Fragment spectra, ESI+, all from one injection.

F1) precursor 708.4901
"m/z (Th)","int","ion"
"87.042","1","C4H7O2+"
"89.060","16","C4H9O2+"
"107.072","1",""
"121.065","6","C8H9O+"
"131.070","2","C6H11O3+"
"133.086","11",""
"134.088","2",""
"147.081","2","C10H11O+"
"149.097","3",""
"163.113","1",""
"165.094","2",""
"177.114","6",""
"209.116","3","C12H17O3+"
"233.189","13",""
"234.197","2",""
"243.122","1","C12H19O5+"
"253.153","1",""
"259.208","3",""
"265.162","1","C12H25O6+"
"275.199","1","C18H27O2+"
"277.217","13","C18H29O2+"
"278.217","2",""
"283.180","1",""
"287.145","2","C14H23O6+"
"321.245","2",""
"331.165","1","C23H23O2+"
"367.219","1",""
"375.198","1",""
"463.247","1",""
"479.249","1","C22H39O11+"
"579.337","1","C28H51O12+"
"691.464","12","C36H67O12+ (NH3 lost)"
"692.412","1",""
"692.469","7",""
"693.476","1",""
"708.491","100","precursor"
-> The ion is C36H70NO12+. It comes off at 451 s.

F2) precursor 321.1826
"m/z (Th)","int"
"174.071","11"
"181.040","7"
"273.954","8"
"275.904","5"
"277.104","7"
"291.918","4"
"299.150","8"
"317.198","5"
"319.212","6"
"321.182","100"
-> Not annotated. It comes off at 476 s.

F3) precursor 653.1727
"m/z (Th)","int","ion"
"103.040","2",""
"106.050","3",""
"127.038","7","C6H7O3+"
"127.102","4",""
"133.068","3",""
"163.073","5",""
"187.064","3",""
"223.005","3",""
"233.036","3",""
"254.068","4",""
"264.955","3",""
"289.092","5","C12H17O8+"
"290.098","4",""
"307.098","2",""
"327.186","3",""
"332.050","13",""
"333.078","6","C13H17O10+"
"347.077","100","C17H15O8+"
"348.077","25",""
"349.084","2",""
"349.127","4","C18H21O7+"
"377.115","3",""
"389.083","3",""
"426.911","3",""
"467.900","3",""
"511.105","3",""
"526.505","4",""
"527.498","3",""
"555.157","4",""
"556.096","4",""
"569.838","4",""
"593.981","3",""
"633.842","3",""
"650.164","3",""
"650.400","3",""
"653.168","3","precursor"
-> C29H33O17+; most likely C29H32O17 as [M+H]+. No structure assigned. It comes off at 182 s.
Possible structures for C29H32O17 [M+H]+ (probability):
COc1cc(-c2oc3c(OC)c(O)cc(O)c3c(=O)c2OC2OC(COC(=O)CC(C)(O)CC(=O)O)C(O)C(O)C2O)ccc1O (29%)
COc1cc(-c2oc3cc(O)c(OC)c(O)c3c(=O)c2OC2OC(COC(=O)CC(C)(O)CC(=O)O)C(O)C(O)C2O)ccc1O (in silico) (7%)
something else (64%)

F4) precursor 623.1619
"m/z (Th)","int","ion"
"99.041","6",""
"127.036","5",""
"145.048","18","C6H9O4+"
"161.081","5","C7H13O4+"
"163.060","5","C6H11O5+"
"179.062","5",""
"208.066","5",""
"210.021","6",""
"231.008","5",""
"246.106","7",""
"301.094","7",""
"302.043","14",""
"317.069","100","C9H17O12+"
"318.064","36",""
"318.096","5",""
"321.257","6",""
"323.085","6",""
"329.090","5",""
"351.114","7",""
"359.082","7","C11H19O13+"
"360.210","6",""
"377.085","8","C18H17O9+"
"398.853","7",""
"443.110","5","C26H19O7+"
"456.987","8","C16H9O16+"
"461.280","8",""
"477.032","7","C20H13O14+"
"478.011","5",""
"496.931","6",""
"510.108","6",""
"531.021","6",""
"540.011","10",""
"541.517","9",""
"581.164","5",""
"591.038","6",""
"623.160","8","precursor"
-> The ion is C28H31O16+. Likely class: Flavonoids. It comes off at 179 s.

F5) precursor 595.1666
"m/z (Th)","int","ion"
"133.087","23",""
"295.058","31","C17H11O5+"
"297.072","12",""
"307.057","13","C18H11O5+"
"308.066","11",""
"313.066","10",""
"325.069","32","C18H13O6+"
"337.077","25","C12H17O11+"
"339.089","11",""
"345.135","15",""
"348.097","11",""
"349.060","20",""
"371.221","11",""
"379.083","14","C14H19O12+"
"380.094","14",""
"391.078","18",""
"403.078","21",""
"415.259","22",""
"421.098","16",""
"427.106","12","C15H23O14+"
"439.110","19",""
"457.112","88","C23H21O10+"
"458.118","21",""
"475.125","63","C23H23O11+"
"477.124","11",""
"481.111","26","C25H21O10+"
"499.123","18","C25H23O11+ (C2H8O4 lost)"
"511.131","17",""
"529.143","10",""
"541.133","18","C27H25O12+ (3 H2O lost)"
"559.150","48",""
"560.135","17",""
"577.158","100","C27H29O14+ (H2O lost)"
"578.158","26",""
"580.189","12",""
"595.170","43","precursor"
-> Level 3: C27H30O15 | [M+H]+ | Vicenin 2 or isomer | c1(C2OC(CO)C(O)C(O)C2O)c(O)c(C2OC(CO)C(O)C(O)C2O)c2oc(-c3ccc(O)cc3)cc(=O)c2c1O. Compound class: Flavonoids. It comes off at 111 s.

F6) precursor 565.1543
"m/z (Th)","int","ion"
"121.032","2",""
"165.019","3",""
"243.020","2",""
"271.063","4",""
"283.063","25","C9H15O10+"
"284.067","10",""
"285.074","2",""
"295.055","4",""
"297.071","6",""
"307.064","3",""
"309.076","5","C18H13O5+"
"313.070","65","C17H13O6+"
"314.075","12",""
"315.078","2",""
"323.099","2",""
"337.076","11","C12H17O11+"
"337.206","2",""
"338.078","3",""
"349.067","3",""
"351.076","2",""
"352.083","2",""
"355.080","2",""
"367.082","8",""
"368.087","2",""
"379.076","4",""
"397.091","12","C21H17O8+"
"398.099","3",""
"399.094","2",""
"415.104","21",""
"416.105","8",""
"433.113","100","C21H21O10+"
"434.118","15",""
"435.119","3",""
"445.108","2",""
"547.151","3",""
"565.155","94","precursor"
-> The ion is C26H29O14+. Likely class: Flavonoids. It comes off at 137 s.

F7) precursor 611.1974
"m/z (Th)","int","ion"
"85.029","10","C4H5O2+"
"129.054","12","C6H9O3+"
"147.065","10","C6H11O4+"
"151.074","1","C9H11O2+"
"153.018","11","C7H5O4+"
"171.029","1",""
"177.055","9","C10H9O3+"
"178.058","1",""
"179.034","2","C9H7O4+"
"195.028","4","C9H7O5+"
"219.024","1",""
"245.044","2","C13H9O5+"
"263.055","2","C13H11O6+"
"281.064","3",""
"286.050","1",""
"301.071","3",""
"303.086","100","C16H15O6+"
"304.089","17",""
"305.093","2",""
"345.097","7","C18H17O7+"
"346.102","2",""
"369.098","3",""
"395.111","1",""
"413.123","7","C22H21O8+"
"414.122","1",""
"431.129","8","C22H23O9+"
"432.136","1",""
"447.129","2",""
"449.144","10","C22H25O10+"
"450.149","3",""
"463.117","3",""
"465.138","16","C22H25O11+"
"466.142","5",""
"467.148","1",""
-> Hesperidin, C28H34O15, [M+H]+, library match (level 2). SMILES COc1ccc(C2CC(=O)c3c(O)cc(OC4OC(COC5OC(C)C(O)C(O)C5O)C(O)C(O)C4O)cc3O2)cc1O Isomers are not excluded. Class: Flavonoids. It comes off at 167 s.

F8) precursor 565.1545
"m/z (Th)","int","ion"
"195.029","3",""
"271.058","3",""
"281.075","3",""
"283.060","37","C16H11O5+"
"284.062","11",""
"284.098","2",""
"295.053","4",""
"297.082","2",""
"309.077","7","C18H13O5+"
"313.071","63","C17H13O6+"
"314.072","21",""
"315.076","3",""
"321.053","2",""
"323.048","2",""
"323.091","5","C19H15O5+"
"324.093","3",""
"335.056","2",""
"337.069","28","C19H13O6+"
"338.071","8",""
"349.072","9","C13H17O11+"
"351.084","7","C20H15O6+"
"361.074","3",""
"367.081","16","C20H15O7+"
"378.996","3",""
"379.082","8",""
"380.082","6",""
"397.093","19",""
"398.097","4",""
"399.102","2",""
"415.103","19",""
"416.108","8",""
"432.796","2",""
"433.113","100","C21H21O10+"
"434.116","26",""
"435.112","4",""
"565.155","42","precursor"
-> The ion is C26H29O14+. Likely class: Flavonoids. It comes off at 136 s.

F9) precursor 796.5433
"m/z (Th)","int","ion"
"87.044","1","C4H7O2+"
"89.061","12","C4H9O2+"
"107.073","2",""
"121.068","3",""
"131.049","1","C9H7O+"
"133.087","5",""
"147.081","5","C10H11O+"
"149.100","3",""
"155.068","2",""
"165.091","4","C10H13O2+"
"177.105","2",""
"177.130","2",""
"178.114","2",""
"191.106","2","C12H15O2+"
"199.095","3","C10H15O4+"
"219.119","1",""
"221.141","2",""
"233.038","2",""
"233.189","23",""
"234.191","2",""
"234.212","1",""
"259.208","3",""
"277.217","15","C18H29O2+"
"278.223","2",""
"306.125","2","C23H16N+"
"306.243","1","C19H32NO2+"
"321.251","2",""
"348.883","1",""
"410.304","1","C27H40NO2+"
"551.298","3",""
"735.486","2","C38H71O13+ (C2H7NO lost)"
"779.432","2",""
"779.516","11","C40H75O14+ (NH3 lost)"
"780.527","3",""
"794.505","2",""
"796.542","100","precursor"
-> The ion is C40H78NO14+. It comes off at 459 s.

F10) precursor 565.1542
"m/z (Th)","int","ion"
"242.081","2",""
"255.069","2","C8H15O9+"
"270.061","2",""
"271.060","2",""
"283.060","8","C16H11O5+"
"284.071","10",""
"285.067","2",""
"295.062","2","C17H11O5+"
"297.075","2","C17H13O5+"
"311.054","4","C17H11O6+"
"313.069","47","C17H13O6+"
"313.142","2",""
"314.071","7",""
"315.079","3",""
"316.055","3",""
"323.101","2",""
"327.086","2","C18H15O6+"
"337.065","5",""
"338.075","4",""
"343.075","3",""
"343.092","2",""
"349.074","2",""
"351.090","3","C13H19O11+"
"357.161","2",""
"367.081","4","C20H15O7+"
"379.086","8","C14H19O12+"
"380.077","2",""
"397.091","11","C21H17O8+"
"398.095","6",""
"415.062","2","C20H15O10+"
"415.100","16","C21H19O9+"
"416.102","5",""
"433.110","40","C21H21O10+"
"434.114","6",""
"520.316","2",""
"565.152","100","precursor"
-> The ion is C26H29O14+. Likely class: Flavonoids. It comes off at 138 s.

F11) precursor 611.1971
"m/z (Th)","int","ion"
"85.028","12","C4H5O2+"
"129.054","12","C6H9O3+"
"147.065","9","C6H11O4+"
"153.018","11","C7H5O4+"
"177.055","9","C10H9O3+"
"179.033","1","C9H7O4+"
"195.030","3","C9H7O5+"
"263.055","3","C13H11O6+"
"281.066","3",""
"286.048","2",""
"301.072","8",""
"302.070","2",""
"303.086","100","C16H15O6+"
"304.089","18",""
"305.090","4",""
"345.096","6","C18H17O7+"
"346.102","2",""
"369.095","2","C20H17O7+"
"413.124","5",""
"431.133","6","C22H23O9+"
"432.135","2",""
"447.128","1",""
"449.144","10","C22H25O10+"
"450.144","2",""
"463.124","6",""
"465.139","17","C22H25O11+"
"466.139","4",""
"609.179","3",""
-> [M+H]+ of C28H34O15. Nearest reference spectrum Hesperidin, COc1ccc(C2CC(=O)c3c(O)cc(OC4OC(COC5OC(C)C(O)C(O)C5O)C(O)C(O)C4O)cc3O2)cc1O; the fit is partial, so an isomer is as likely. The isomer Neohesperidin (COc1ccc(C2CC(=O)c3c(O)cc(OC4OC(CO)C(O)C(O)C4OC4OC(C)C(O)C(O)C4O)cc3O2)cc1O) fits about as well. (Phenylpropanoids and polyketides / Flavonoids). It comes off at 166 s.

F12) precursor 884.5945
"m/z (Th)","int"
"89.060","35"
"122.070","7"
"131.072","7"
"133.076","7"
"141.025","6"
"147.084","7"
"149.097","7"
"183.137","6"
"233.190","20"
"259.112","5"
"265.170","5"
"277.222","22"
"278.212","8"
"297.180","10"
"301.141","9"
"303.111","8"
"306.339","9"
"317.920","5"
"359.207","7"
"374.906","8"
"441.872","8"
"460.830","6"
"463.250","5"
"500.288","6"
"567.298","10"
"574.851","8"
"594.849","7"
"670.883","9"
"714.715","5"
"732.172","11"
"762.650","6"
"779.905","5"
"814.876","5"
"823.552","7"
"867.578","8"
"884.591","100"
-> Unassigned. It comes off at 468 s.

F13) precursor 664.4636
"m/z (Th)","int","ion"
"89.060","8","C4H9O2+"
"90.064","1",""
"107.072","1",""
"113.136","1",""
"118.095","1",""
"119.086","1","C9H11+"
"121.064","4","C8H9O+"
"133.086","7",""
"135.114","1",""
"147.081","4","C10H11O+"
"149.095","3","C10H13O+"
"155.066","1",""
"165.090","3","C10H13O2+"
"177.114","7",""
"209.118","3","C12H17O3+"
"223.152","1","C10H23O5+"
"233.188","12",""
"234.194","3",""
"239.153","2",""
"247.207","2",""
"259.202","2",""
"265.163","1","C12H25O6+"
"277.219","9",""
"278.215","3",""
"309.193","2",""
"321.234","2",""
"331.166","2","C23H23O2+"
"516.354","2","C27H50NO8+"
"535.311","2","C26H47O11+"
"536.326","1",""
"621.241","1",""
"647.436","21","C34H63O11+ (NH3 lost)"
"647.610","1",""
"648.438","11",""
"649.439","2",""
"664.464","100","precursor"
-> The ion is C34H66NO11+. Likely class: Benzene and substituted derivatives. It comes off at 451 s.

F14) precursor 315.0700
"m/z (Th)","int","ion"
"105.033","100","C7H5O+"
"106.033","10",""
"123.044","8","C7H7O2+"
"147.030","5",""
"150.967","6",""
"165.038","5","C5H9O6+"
"168.015","6",""
"169.967","4",""
"185.106","5",""
"251.049","20",""
"291.894","5",""
"292.945","3",""
"298.056","5",""
"315.070","7","precursor"
-> The ion is C13H15O9+. This ion alone may not settle the call. It comes off at 69 s.

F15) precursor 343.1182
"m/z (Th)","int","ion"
"153.022","1",""
"163.020","1",""
"183.048","1",""
"242.057","1",""
"252.080","1",""
"253.091","1",""
"267.068","1",""
"270.062","1",""
"277.759","1",""
"278.970","1",""
"281.080","3","C17H13O4+ (C2H6O2 lost)"
"281.103","2",""
"282.088","3",""
"283.063","1",""
"285.074","4","C16H13O5+ (C3H6O lost)"
"285.108","1",""
"286.078","2",""
"294.061","1",""
"297.077","10","C17H13O5+ (C2H6O lost)"
"298.070","2",""
"299.093","5","C17H15O5+ (C2H4O lost)"
"300.104","2",""
"301.059","1",""
"309.075","3","C18H13O5+ (CH6O lost)"
"310.081","3",""
"311.095","2",""
"312.929","1",""
"313.070","24","C17H13O6+ (C2H6 lost)"
"313.851","1",""
"314.076","6",""
"325.073","1",""
"327.088","7","C18H15O6+ (CH4 lost)"
"327.167","2",""
"328.057","1",""
"328.093","5",""
"343.117","100","precursor"
-> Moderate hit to Scutellarein tetramethyl ether, COc1ccc(-c2cc(=O)c3c(OC)c(OC)c(OC)cc3o2)cc1; C19H18O6 as [M+H]+. The formula is firmer than the structure. The spectrum does not separate it from 7,3',4',5'-tetramethoxyflavone (COc1ccc2c(=O)cc(-c3cc(OC)c(OC)c(OC)c3)oc2c1). Class: Phenylpropanoids and polyketides / Flavonoids. It comes off at 319 s.

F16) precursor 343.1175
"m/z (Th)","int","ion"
"105.033","1",""
"148.025","1",""
"150.029","1",""
"153.016","1","C7H5O4+"
"168.040","1",""
"181.012","1","C8H5O5+"
"199.027","1",""
"212.026","1",""
"240.073","1",""
"253.085","1","C16H13O3+ (C3H6O3 lost)"
"254.086","1",""
"256.073","1",""
"267.062","1","C16H11O4+ (C3H8O2 lost)"
"280.076","2",""
"281.078","3","C17H13O4+ (C2H6O2 lost)"
"282.089","4",""
"283.057","1","C16H11O5+ (C3H8O lost)"
"284.071","2",""
"285.074","6","C16H13O5+ (C3H6O lost)"
"286.074","2",""
"296.071","1",""
"297.077","6","C17H13O5+ (C2H6O lost)"
"298.084","2",""
"299.092","7","C17H15O5+ (C2H4O lost)"
"300.093","1",""
"309.077","2","C18H13O5+ (CH6O lost)"
"310.084","8",""
"311.063","2",""
"311.085","3",""
"313.069","24","C17H13O6+ (C2H6 lost)"
"314.077","3",""
"325.073","1",""
"327.084","5","C18H15O6+ (CH4 lost)"
"328.092","9",""
"329.110","1",""
"343.117","100","precursor"
-> Formula C19H18O6, ion [M+H]+. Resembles Scutellarein tetramethyl ether (COc1ccc(-c2cc(=O)c3c(OC)c(OC)c(OC)cc3o2)cc1) but not peak for peak; possibly an isomer. Belongs to Phenylpropanoids and polyketides > Flavonoids. It comes off at 317 s.

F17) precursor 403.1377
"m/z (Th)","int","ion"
"132.016","3",""
"145.028","3","C9H5O2+"
"161.097","3","C11H13O+"
"163.058","4","C6H11O5+"
"165.055","7","C9H9O3+"
"167.026","3",""
"177.111","4",""
"183.026","4",""
"219.019","6",""
"229.030","3",""
"250.017","6",""
"257.078","3","C15H13O4+"
"271.024","4",""
"271.078","4","C12H15O7+"
"278.965","3",""
"301.062","4",""
"305.216","4",""
"326.155","3",""
"327.095","3",""
"330.064","3",""
"339.079","4",""
"343.085","3",""
"345.099","6","C18H17O7+ (C3H6O lost)"
"355.059","4",""
"355.089","4",""
"357.101","5",""
"358.069","3",""
"360.947","4",""
"370.108","3",""
"372.914","5",""
"373.093","67","C19H17O8+ (C2H6 lost)"
"374.091","4",""
"375.106","7","C19H19O8+ (C2H4 lost)"
"388.117","10",""
"389.110","4",""
"403.135","100","precursor"
-> C21H23O8+; most likely C21H22O8 as [M+H]+. No structure assigned. Likely class: Flavonoids. It comes off at 314 s.
Possible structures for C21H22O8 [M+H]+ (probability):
Nobiletin, COc1ccc(-c2cc(=O)c3c(OC)c(OC)c(OC)c(OC)c3o2)cc1OC (10%)
Hexamethylquercetagetin, COc1ccc(-c2oc3cc(OC)c(OC)c(OC)c3c(=O)c2OC)cc1OC (6%)
COc1ccc(OC)c(-c2cc(=O)c3c(OC)c(OC)c(OC)c(OC)c3o2)c1 (4%)
something else (80%)

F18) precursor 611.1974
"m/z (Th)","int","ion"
"85.028","8","C4H5O2+"
"129.054","10","C6H9O3+"
"130.059","1",""
"147.065","7",""
"153.018","11","C7H5O4+"
"177.053","15","C10H9O3+"
"179.033","4","C9H7O4+"
"195.028","5","C9H7O5+"
"196.034","1",""
"201.034","1",""
"245.048","2","C6H13O10+"
"258.054","6",""
"281.069","2",""
"285.073","2","C16H13O5+"
"286.047","14",""
"301.071","46","C16H13O6+"
"302.079","8",""
"303.019","2",""
"303.087","100","C16H15O6+"
"304.091","19",""
"305.090","3",""
"345.099","4","C11H21O12+"
"346.099","1",""
"369.116","1",""
"413.123","4",""
"414.128","2",""
"431.134","5","C22H23O9+"
"449.142","11","C22H25O10+"
"450.136","2",""
"451.151","2",""
"463.124","30",""
"464.127","6",""
"465.139","15","C22H25O11+"
"466.145","5",""
"609.182","11",""
"611.189","3",""
-> C28H34O15, [M+H]+: Hesperidin or an isomer (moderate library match). c1c(OC2OC(COC3OC(C)C(O)C(O)C3O)C(O)C(O)C2O)cc2c(c1O)C(=O)CC(c1ccc(OC)c(O)c1)O2 Could also be Neohesperidin (COc1ccc(C2CC(=O)c3c(O)cc(OC4OC(CO)C(O)C(O)C4OC4OC(C)C(O)C(O)C4O)cc3O2)cc1O). Belongs to Flavonoids. It comes off at 165 s.

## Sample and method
Source: Citrus sinensis
MS platform: maXis 4G
Run details: extract: ethanol (100%); material: leaf
Study: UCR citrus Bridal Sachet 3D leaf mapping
